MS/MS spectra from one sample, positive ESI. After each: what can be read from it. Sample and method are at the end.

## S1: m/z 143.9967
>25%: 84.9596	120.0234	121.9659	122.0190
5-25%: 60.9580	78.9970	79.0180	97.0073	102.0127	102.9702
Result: Not annotated. RT = 214 s

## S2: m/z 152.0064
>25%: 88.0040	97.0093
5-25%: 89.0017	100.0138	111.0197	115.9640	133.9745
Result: Unknown. RT = 682 s

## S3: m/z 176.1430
>25%: 134.0960 [C9H12N+]	176.1432 [precursor]
5-25%: 67.0458	135.0439
Result: Composition C12H18N+; not identified further. RT = 326 s

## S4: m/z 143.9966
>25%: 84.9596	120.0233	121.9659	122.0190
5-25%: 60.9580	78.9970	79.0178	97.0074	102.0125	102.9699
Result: Unassigned. RT = 173 s

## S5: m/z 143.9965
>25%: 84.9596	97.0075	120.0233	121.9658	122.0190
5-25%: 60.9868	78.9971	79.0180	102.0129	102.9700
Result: No annotation. RT = 183 s

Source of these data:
Mass spectrometer: Q Exactive
This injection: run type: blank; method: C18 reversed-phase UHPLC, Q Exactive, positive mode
Data set: SEED - Rat Cecum
